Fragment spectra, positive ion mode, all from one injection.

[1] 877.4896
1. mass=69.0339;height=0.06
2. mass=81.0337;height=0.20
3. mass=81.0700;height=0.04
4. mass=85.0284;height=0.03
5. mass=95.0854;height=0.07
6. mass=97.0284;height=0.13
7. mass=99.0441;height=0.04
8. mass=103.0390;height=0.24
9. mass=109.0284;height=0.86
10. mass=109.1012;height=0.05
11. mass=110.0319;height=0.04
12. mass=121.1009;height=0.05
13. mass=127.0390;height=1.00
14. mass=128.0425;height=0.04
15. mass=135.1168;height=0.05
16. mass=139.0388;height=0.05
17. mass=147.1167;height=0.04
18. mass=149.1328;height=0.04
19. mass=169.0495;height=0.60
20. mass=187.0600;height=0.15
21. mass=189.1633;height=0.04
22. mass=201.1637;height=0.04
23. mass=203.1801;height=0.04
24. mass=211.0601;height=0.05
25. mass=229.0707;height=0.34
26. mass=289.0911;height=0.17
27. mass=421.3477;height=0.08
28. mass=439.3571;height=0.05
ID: The ion is C47H73O15+. Eluted at 5.0 min.
Peak formulas, by exact mass: 69.0339: C4H5O+ | 81.0337: C5H5O+ | 95.0854: C7H11+ | 97.0284: C5H5O2+ | 99.0441: C5H7O2+ | 103.0390: C4H7O3+ | 109.0284: C6H5O2+ | 109.1012: C8H13+ | 121.1009: C9H13+ | 127.0390: C6H7O3+ | 135.1168: C10H15+ | 139.0388: C7H7O3+ | 147.1167: C11H15+ | 169.0495: C8H9O4+ | 187.0600: C8H11O5+ | 211.0601: C10H11O5+ | 229.0707: C10H13O6+ | 289.0911: C12H17O8+ | 421.3477: C30H45O+ | 439.3571: C30H47O2+

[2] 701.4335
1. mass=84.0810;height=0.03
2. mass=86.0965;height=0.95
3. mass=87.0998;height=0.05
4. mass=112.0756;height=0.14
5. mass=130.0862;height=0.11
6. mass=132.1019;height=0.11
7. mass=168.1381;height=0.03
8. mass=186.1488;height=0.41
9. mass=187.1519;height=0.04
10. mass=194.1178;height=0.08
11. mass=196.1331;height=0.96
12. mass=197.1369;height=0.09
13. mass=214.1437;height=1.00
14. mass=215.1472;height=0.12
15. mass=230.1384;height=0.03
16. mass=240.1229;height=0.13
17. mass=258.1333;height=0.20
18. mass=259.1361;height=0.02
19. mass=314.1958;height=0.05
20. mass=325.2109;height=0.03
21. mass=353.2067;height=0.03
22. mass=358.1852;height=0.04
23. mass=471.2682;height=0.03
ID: Likely formula C34H57N3O11 ([M+NH4]+, ion C34H61N4O11+). Class: Peptidomimetics. Eluted at 5.1 min.
Peak formulas, by exact mass: 86.0965: C5H12N+ | 112.0756: C6H10NO+ | 130.0862: C6H12NO2+ | 132.1019: C6H14NO2+ | 186.1488: C10H20NO2+ | 194.1178: C11H16NO2+ | 196.1331: C11H18NO2+ | 214.1437: C11H20NO3+ | 240.1229: C12H18NO4+ | 258.1333: C12H20NO5+ | 314.1958: C16H28NO5+
Chance of each structure for C34H57N3O11 [M+NH4]+: CCC(C(=O)O)C1C(=O)OC(C(C)C)C(=O)N(C)C(C(C)C)C(=O)OC(C(C)C)C(=O)N(C)C(C(C)C)C(=O)OC(C(C)C)C(=O)N1C (in silico): 0.06 | CC(C)C1OC(=O)C(C(C)C)N(C)C(=O)C(C(C)C)OC(=O)C(C(C)CC(=O)O)N(C)C(=O)C(C(C)C)OC(=O)C(C(C)C)N(C)C1=O (in silico): 0.04 | CCC(C(=O)O)C1OC(=O)C(C(C)C)N(C)C(=O)C(C(C)C)OC(=O)C(C(C)C)N(C)C(=O)C(C(C)C)OC(=O)C(C(C)C)N(C)C1=O (in silico): 0.03 | none of these: 0.87

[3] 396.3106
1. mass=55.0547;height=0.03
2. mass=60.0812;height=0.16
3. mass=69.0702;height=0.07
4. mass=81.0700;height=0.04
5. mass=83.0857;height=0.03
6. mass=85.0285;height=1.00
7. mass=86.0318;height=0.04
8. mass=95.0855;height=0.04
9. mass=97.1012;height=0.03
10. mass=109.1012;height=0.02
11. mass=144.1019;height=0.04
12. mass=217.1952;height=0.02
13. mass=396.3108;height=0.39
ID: The ion is C23H42NO4+. Class: Fatty Acyls. Eluted at 5.0 min.
Peak formulas, by exact mass: 60.0812: C3H10N+ | 69.0702: C5H9+ | 85.0285: C4H5O2+ | 396.3108: C23H42NO4+ precursor

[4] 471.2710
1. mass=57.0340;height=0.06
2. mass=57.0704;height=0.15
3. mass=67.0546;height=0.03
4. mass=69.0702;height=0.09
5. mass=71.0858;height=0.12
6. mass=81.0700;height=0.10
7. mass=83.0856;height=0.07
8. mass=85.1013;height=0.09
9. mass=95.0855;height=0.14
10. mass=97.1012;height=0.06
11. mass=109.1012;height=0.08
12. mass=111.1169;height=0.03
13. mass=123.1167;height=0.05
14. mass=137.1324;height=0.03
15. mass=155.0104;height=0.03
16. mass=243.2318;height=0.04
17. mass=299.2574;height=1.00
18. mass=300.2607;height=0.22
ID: [M+H]+ of LPG 15:0, C21H43O9P. Eluted at 5.0 min.
Peak formulas, by exact mass: 57.0340: C3H5O+ | 57.0704: C4H9+ | 69.0702: C5H9+ | 71.0858: C5H11+ | 81.0700: C6H9+ | 83.0856: C6H11+ | 85.1013: C6H13+ | 95.0855: C7H11+ | 97.1012: C7H13+ | 109.1012: C8H13+ | 123.1167: C9H15+ | 299.2574: C18H35O3+

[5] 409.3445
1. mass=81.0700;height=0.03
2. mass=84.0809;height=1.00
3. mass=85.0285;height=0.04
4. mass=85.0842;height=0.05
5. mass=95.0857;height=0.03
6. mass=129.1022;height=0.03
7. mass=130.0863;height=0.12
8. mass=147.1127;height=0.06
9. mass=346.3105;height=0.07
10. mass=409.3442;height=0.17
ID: Likely formula C24H44N2O3 ([M+H]+, ion C24H45N2O3+). Class: Carboxylic acids and derivatives. Eluted at 5.0 min.
Peak formulas, by exact mass: 84.0809: C5H10N+ | 130.0863: C6H12NO2+ | 147.1127: C6H15N2O2+ | 346.3105: C23H40NO+ (CH5NO2 lost) | 409.3442: C24H45N2O3+ precursor

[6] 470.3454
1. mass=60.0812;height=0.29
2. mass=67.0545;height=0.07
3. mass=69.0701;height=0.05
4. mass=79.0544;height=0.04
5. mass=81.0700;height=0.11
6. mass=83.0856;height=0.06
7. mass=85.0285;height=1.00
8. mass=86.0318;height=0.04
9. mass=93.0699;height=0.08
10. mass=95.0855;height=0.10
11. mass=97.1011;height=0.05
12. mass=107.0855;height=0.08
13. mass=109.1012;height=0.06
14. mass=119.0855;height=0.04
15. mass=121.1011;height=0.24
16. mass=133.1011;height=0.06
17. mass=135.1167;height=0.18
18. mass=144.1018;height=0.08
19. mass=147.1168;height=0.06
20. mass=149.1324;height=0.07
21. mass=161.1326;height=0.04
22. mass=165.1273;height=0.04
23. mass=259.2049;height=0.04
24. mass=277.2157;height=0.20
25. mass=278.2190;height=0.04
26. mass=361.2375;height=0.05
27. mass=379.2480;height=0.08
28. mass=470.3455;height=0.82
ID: [M+H]+ of CAR 19:2;O2, C26H47NO6 (rule-based lipid annotation). Eluted at 4.9 min.
Peak formulas, by exact mass: 60.0812: C3H10N+ | 67.0545: C5H7+ | 69.0701: C5H9+ | 79.0544: C6H7+ | 81.0700: C6H9+ | 83.0856: C6H11+ | 85.0285: C4H5O2+ | 93.0699: C7H9+ | 95.0855: C7H11+ | 97.1011: C7H13+ | 107.0855: C8H11+ | 109.1012: C8H13+ | 121.1011: C9H13+ | 133.1011: C10H13+ | 135.1167: C10H15+ | 144.1018: C7H14NO2+ | 147.1168: C11H15+ | 149.1324: C11H17+ | 161.1326: C12H17+ | 277.2157: C18H29O2+ | 470.3455: C26H48NO6+ precursor

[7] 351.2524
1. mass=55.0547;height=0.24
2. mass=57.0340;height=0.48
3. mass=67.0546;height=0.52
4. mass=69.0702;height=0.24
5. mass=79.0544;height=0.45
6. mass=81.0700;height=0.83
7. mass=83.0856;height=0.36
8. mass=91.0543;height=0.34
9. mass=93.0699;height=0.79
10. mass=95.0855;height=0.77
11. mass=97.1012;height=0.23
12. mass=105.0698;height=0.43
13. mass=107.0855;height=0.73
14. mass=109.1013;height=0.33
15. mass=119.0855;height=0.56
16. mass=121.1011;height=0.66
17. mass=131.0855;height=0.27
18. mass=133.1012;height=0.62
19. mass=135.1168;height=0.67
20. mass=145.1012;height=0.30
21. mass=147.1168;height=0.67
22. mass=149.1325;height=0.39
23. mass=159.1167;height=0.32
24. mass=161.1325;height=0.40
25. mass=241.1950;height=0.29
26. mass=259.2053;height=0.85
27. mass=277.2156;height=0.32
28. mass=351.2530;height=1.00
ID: The ion is C21H35O4+. Eluted at 5.0 min.
Peak formulas, by exact mass: 55.0547: C4H7+ | 57.0340: C3H5O+ | 67.0546: C5H7+ | 69.0702: C5H9+ | 79.0544: C6H7+ | 81.0700: C6H9+ | 83.0856: C6H11+ | 91.0543: C7H7+ | 93.0699: C7H9+ | 95.0855: C7H11+ | 97.1012: C7H13+ | 105.0698: C8H9+ | 107.0855: C8H11+ | 109.1013: C8H13+ | 119.0855: C9H11+ | 121.1011: C9H13+ | 131.0855: C10H11+ | 133.1012: C10H13+ | 135.1168: C10H15+ | 145.1012: C11H13+ | 147.1168: C11H15+ | 149.1325: C11H17+ | 159.1167: C12H15+ | 161.1325: C12H17+ | 241.1950: C18H25+ | 259.2053: C18H27O+ (C3H8O3 lost) | 277.2156: C18H29O2+ (C3H6O2 lost) | 351.2530: C21H35O4+ precursor

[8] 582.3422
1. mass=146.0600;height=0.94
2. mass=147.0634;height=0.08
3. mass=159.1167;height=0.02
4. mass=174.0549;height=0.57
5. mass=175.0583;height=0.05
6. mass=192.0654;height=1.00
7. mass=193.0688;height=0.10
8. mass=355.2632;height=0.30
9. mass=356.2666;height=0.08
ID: Likely formula C34H47NO7 ([M+H]+, ion C34H48NO7+). Class: Steroids and steroid derivatives. Eluted at 5.0 min.
Peak formulas, by exact mass: 146.0600: C9H8NO+ | 174.0549: C10H8NO2+ | 192.0654: C10H10NO3+ | 355.2632: C24H35O2+
Chance of each structure for C34H47NO7 [M+H]+: CC(CCC(=O)O)C1CCC2C3C(O)CC4CC(OC(=O)CC5C(=O)Nc6ccccc65)CCC4(C)C3CC(O)C12C (in silico): 0.17 | none of these: 0.83

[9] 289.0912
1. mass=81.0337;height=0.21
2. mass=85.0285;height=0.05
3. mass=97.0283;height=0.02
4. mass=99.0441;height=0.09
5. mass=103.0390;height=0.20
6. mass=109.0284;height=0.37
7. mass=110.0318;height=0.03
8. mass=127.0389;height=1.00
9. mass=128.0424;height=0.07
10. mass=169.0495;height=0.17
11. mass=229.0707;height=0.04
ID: The ion is C12H17O8+. Eluted at 5.0 min.
Peak formulas, by exact mass: 81.0337: C5H5O+ | 85.0285: C4H5O2+ | 99.0441: C5H7O2+ | 103.0390: C4H7O3+ | 109.0284: C6H5O2+ | 127.0389: C6H7O3+ | 169.0495: C8H9O4+ | 229.0707: C10H13O6+ (C2H4O2 lost)

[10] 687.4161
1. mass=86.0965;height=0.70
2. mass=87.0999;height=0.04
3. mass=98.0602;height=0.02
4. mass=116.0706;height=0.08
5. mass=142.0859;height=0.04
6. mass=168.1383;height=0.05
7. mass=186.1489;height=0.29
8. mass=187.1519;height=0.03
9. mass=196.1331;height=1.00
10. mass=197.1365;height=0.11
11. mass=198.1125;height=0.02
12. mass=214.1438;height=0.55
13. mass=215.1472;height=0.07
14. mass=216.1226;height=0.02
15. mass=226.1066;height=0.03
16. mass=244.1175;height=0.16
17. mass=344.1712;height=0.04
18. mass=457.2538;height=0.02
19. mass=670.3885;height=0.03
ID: Likely formula C33H55N3O11 ([M+NH4]+, ion C33H59N4O11+). Class: Peptidomimetics. Eluted at 5.1 min.
Peak formulas, by exact mass: 86.0965: C5H12N+ | 116.0706: C5H10NO2+ | 168.1383: C10H18NO+ | 186.1489: C10H20NO2+ | 196.1331: C11H18NO2+ | 214.1438: C11H20NO3+ | 244.1175: C11H18NO5+ | 344.1712: C16H26NO7+
Chance of each structure for C33H55N3O11 [M+NH4]+: CC(C)C1OC(=O)C(C(C)C)N(C)C(=O)C(C(C)C)OC(=O)C(C(C)C(=O)O)N(C)C(=O)C(C(C)C)OC(=O)C(C(C)C)N(C)C1=O (in silico): 0.20 | CC(C)C1OC(=O)C(C(C)C)N(C)C(=O)C(C(C)C)OC(=O)C(C(C)C)N(C)C(=O)C(C(C)C(=O)O)OC(=O)C(C(C)C)N(C)C1=O (in silico): 0.03 | none of these: 0.77

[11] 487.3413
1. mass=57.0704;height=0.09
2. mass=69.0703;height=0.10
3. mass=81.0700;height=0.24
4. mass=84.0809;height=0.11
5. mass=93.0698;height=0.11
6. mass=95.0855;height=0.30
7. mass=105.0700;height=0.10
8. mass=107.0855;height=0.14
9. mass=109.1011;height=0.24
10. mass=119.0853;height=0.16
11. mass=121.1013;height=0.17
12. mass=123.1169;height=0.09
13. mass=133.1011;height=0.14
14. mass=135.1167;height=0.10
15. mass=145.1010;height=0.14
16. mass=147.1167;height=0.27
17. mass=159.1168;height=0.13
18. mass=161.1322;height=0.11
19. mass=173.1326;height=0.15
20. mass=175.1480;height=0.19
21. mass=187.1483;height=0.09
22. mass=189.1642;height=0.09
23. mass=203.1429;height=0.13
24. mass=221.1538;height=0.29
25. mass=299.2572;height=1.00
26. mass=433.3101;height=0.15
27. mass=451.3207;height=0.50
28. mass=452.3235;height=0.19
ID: Precursor ion composition C30H47O5+; no structure assigned. Eluted at 5.0 min.
Peak formulas, by exact mass: 57.0704: C4H9+ | 69.0703: C5H9+ | 81.0700: C6H9+ | 93.0698: C7H9+ | 95.0855: C7H11+ | 105.0700: C8H9+ | 107.0855: C8H11+ | 109.1011: C8H13+ | 119.0853: C9H11+ | 121.1013: C9H13+ | 123.1169: C9H15+ | 133.1011: C10H13+ | 135.1167: C10H15+ | 145.1010: C11H13+ | 147.1167: C11H15+ | 159.1168: C12H15+ | 161.1322: C12H17+ | 173.1326: C13H17+ | 175.1480: C13H19+ | 187.1483: C14H19+ | 189.1642: C14H21+ | 203.1429: C14H19O+ | 221.1538: C14H21O2+ | 299.2572: C18H35O3+ | 433.3101: C30H41O2+ (3 H2O lost) | 451.3207: C30H43O3+ (2 H2O lost)

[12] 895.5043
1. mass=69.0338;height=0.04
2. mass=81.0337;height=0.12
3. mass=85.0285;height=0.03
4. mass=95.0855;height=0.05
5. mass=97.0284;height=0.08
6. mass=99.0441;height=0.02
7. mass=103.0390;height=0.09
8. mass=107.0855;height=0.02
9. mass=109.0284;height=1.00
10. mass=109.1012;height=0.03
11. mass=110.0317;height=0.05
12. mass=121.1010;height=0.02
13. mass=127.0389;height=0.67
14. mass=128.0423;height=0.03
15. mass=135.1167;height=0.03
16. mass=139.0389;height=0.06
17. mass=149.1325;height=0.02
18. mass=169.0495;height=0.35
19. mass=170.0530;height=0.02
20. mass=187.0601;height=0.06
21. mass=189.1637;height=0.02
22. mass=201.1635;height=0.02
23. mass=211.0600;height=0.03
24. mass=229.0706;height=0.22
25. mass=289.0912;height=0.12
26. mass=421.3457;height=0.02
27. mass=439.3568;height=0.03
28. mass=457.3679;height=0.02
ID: The ion is C47H75O16+. Eluted at 5.0 min.
Peak formulas, by exact mass: 69.0338: C4H5O+ | 81.0337: C5H5O+ | 95.0855: C7H11+ | 97.0284: C5H5O2+ | 103.0390: C4H7O3+ | 109.0284: C6H5O2+ | 127.0389: C6H7O3+ | 139.0389: C7H7O3+ | 169.0495: C8H9O4+ | 187.0601: C8H11O5+ | 229.0706: C10H13O6+ | 289.0912: C12H17O8+

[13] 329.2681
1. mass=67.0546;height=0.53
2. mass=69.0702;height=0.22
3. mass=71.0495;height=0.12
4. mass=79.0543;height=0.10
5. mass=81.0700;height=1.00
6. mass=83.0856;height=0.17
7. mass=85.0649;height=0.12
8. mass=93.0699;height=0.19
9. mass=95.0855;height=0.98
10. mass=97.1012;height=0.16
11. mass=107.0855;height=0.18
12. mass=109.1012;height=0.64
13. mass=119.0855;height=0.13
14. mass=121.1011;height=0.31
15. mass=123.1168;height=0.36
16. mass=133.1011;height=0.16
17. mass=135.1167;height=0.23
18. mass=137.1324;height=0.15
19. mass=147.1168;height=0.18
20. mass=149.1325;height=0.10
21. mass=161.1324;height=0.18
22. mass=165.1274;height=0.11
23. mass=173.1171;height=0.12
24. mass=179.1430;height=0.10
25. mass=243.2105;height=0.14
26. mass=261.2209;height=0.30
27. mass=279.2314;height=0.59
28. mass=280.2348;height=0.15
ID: Likely formula C19H36O4 ([M+H]+, ion C19H37O4+). Eluted at 5.2 min.
Peak formulas, by exact mass: 67.0546: C5H7+ | 69.0702: C5H9+ | 71.0495: C4H7O+ | 79.0543: C6H7+ | 81.0700: C6H9+ | 83.0856: C6H11+ | 85.0649: C5H9O+ | 93.0699: C7H9+ | 95.0855: C7H11+ | 97.1012: C7H13+ | 107.0855: C8H11+ | 109.1012: C8H13+ | 119.0855: C9H11+ | 121.1011: C9H13+ | 123.1168: C9H15+ | 133.1011: C10H13+ | 135.1167: C10H15+ | 137.1324: C10H17+ | 147.1168: C11H15+ | 149.1325: C11H17+ | 161.1324: C12H17+ | 165.1274: C11H17O+ | 173.1171: C9H17O3+ | 179.1430: C12H19O+ | 243.2105: C18H27+ (CH10O4 lost) | 261.2209: C18H29O+ (CH8O3 lost) | 279.2314: C18H31O2+ (CH6O2 lost)

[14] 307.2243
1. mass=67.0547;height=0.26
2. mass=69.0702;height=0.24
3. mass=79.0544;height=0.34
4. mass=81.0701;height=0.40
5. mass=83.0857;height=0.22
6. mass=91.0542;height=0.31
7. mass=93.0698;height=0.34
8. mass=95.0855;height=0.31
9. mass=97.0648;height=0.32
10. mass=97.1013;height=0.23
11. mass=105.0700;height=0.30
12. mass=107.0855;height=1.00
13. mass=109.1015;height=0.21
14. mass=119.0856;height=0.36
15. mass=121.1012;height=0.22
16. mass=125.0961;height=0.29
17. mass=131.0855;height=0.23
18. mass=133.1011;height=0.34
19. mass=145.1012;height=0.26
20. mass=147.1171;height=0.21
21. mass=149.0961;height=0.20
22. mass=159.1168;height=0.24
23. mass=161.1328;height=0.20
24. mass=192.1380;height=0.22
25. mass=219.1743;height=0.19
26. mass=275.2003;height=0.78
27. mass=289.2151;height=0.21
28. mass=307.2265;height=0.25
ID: The ion is C19H31O3+. Eluted at 5.1 min.
Peak formulas, by exact mass: 67.0547: C5H7+ | 69.0702: C5H9+ | 79.0544: C6H7+ | 81.0701: C6H9+ | 83.0857: C6H11+ | 91.0542: C7H7+ | 93.0698: C7H9+ | 95.0855: C7H11+ | 97.0648: C6H9O+ | 97.1013: C7H13+ | 105.0700: C8H9+ | 107.0855: C8H11+ | 109.1015: C8H13+ | 119.0856: C9H11+ | 121.1012: C9H13+ | 125.0961: C8H13O+ | 131.0855: C10H11+ | 133.1011: C10H13+ | 145.1012: C11H13+ | 147.1171: C11H15+ | 149.0961: C10H13O+ | 159.1168: C12H15+ | 161.1328: C12H17+ | 219.1743: C15H23O+ (C4H8O2 lost) | 275.2003: C18H27O2+ (CH4O lost) | 289.2151: C19H29O2+ (H2O lost) | 307.2265: C19H31O3+ precursor

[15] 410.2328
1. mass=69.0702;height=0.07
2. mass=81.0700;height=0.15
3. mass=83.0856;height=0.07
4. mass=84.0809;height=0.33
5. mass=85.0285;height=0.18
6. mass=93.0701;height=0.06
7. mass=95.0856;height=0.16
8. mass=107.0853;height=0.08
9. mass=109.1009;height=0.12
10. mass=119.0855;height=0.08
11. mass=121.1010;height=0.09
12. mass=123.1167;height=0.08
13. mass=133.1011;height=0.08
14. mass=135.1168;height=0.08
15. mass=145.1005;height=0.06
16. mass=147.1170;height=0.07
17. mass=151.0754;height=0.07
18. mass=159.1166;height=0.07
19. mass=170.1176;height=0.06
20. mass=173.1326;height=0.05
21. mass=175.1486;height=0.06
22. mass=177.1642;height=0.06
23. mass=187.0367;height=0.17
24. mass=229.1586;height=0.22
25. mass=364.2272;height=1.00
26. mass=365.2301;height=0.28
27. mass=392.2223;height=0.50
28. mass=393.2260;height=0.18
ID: Tentative composition C25H32NO4+. Eluted at 5.1 min.
Peak formulas, by exact mass: 69.0702: C5H9+ | 81.0700: C6H9+ | 83.0856: C6H11+ | 84.0809: C5H10N+ | 85.0285: C4H5O2+ | 93.0701: C7H9+ | 95.0856: C7H11+ | 107.0853: C8H11+ | 109.1009: C8H13+ | 119.0855: C9H11+ | 121.1010: C9H13+ | 123.1167: C9H15+ | 133.1011: C10H13+ | 135.1168: C10H15+ | 145.1005: C11H13+ | 147.1170: C11H15+ | 151.0754: C9H11O2+ | 159.1166: C12H15+ | 170.1176: C9H16NO2+ | 173.1326: C13H17+ | 175.1486: C13H19+ | 177.1642: C13H21+ | 229.1586: C16H21O+ | 364.2272: C24H30NO2+ (CH2O2 lost) | 392.2223: C25H30NO3+ (H2O lost)

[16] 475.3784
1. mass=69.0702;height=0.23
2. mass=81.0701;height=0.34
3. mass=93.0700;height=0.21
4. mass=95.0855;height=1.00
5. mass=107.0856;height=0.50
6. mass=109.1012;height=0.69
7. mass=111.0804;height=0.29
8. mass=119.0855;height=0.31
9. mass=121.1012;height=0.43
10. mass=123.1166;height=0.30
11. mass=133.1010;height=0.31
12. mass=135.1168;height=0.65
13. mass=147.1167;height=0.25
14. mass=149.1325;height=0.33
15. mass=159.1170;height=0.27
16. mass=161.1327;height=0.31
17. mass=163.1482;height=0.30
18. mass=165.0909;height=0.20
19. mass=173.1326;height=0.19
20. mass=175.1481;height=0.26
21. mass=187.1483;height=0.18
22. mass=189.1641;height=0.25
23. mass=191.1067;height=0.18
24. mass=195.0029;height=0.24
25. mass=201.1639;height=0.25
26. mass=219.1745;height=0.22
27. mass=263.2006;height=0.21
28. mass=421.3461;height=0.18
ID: The ion is C30H51O4+. Class: Prenol lipids. Eluted at 5.1 min.
Peak formulas, by exact mass: 69.0702: C5H9+ | 81.0701: C6H9+ | 93.0700: C7H9+ | 95.0855: C7H11+ | 107.0856: C8H11+ | 109.1012: C8H13+ | 111.0804: C7H11O+ | 119.0855: C9H11+ | 121.1012: C9H13+ | 123.1166: C9H15+ | 133.1010: C10H13+ | 135.1168: C10H15+ | 147.1167: C11H15+ | 149.1325: C11H17+ | 159.1170: C12H15+ | 161.1327: C12H17+ | 163.1482: C12H19+ | 165.0909: C10H13O2+ | 173.1326: C13H17+ | 175.1481: C13H19+ | 187.1483: C14H19+ | 189.1641: C14H21+ | 191.1067: C12H15O2+ | 201.1639: C15H21+ | 219.1745: C15H23O+ | 263.2006: C17H27O2+ | 421.3461: C30H45O+ (3 H2O lost)

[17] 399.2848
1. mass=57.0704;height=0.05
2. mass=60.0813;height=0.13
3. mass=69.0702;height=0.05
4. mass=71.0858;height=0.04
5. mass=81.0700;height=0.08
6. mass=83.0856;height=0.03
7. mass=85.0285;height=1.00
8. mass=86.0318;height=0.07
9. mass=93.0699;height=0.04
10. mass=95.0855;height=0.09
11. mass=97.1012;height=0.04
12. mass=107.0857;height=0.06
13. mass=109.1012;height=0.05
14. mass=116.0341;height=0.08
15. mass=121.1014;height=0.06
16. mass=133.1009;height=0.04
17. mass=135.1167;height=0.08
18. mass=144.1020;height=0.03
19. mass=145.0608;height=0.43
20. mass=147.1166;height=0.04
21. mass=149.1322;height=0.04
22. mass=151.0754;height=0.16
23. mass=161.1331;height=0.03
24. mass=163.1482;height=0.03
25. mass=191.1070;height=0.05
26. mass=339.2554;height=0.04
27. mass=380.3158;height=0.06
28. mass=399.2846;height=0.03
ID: The ion is C21H39N2O5+. Another ion of the same compound would help confirm this. Eluted at 5.1 min.
Peak formulas, by exact mass: 57.0704: C4H9+ | 60.0813: C3H10N+ | 69.0702: C5H9+ | 81.0700: C6H9+ | 85.0285: C4H5O2+ | 93.0699: C7H9+ | 95.0855: C7H11+ | 107.0857: C8H11+ | 109.1012: C8H13+ | 116.0341: C4H6NO3+ | 121.1014: C9H13+ | 135.1167: C10H15+ | 145.0608: C5H9N2O3+ | 151.0754: C9H11O2+ | 191.1070: C12H15O2+ | 399.2846: C21H39N2O5+ precursor

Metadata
Source: Mus musculus
Mass spectrometer: Q Exactive
Preparation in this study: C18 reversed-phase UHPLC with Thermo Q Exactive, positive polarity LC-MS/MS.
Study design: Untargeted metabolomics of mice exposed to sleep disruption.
Treatment: sleep disruption (group not specified)
Strain: C57BL/6N
Method: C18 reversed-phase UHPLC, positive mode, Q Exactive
Data set: ONR MouseStudy
Tags: Sleep disruption
Accession: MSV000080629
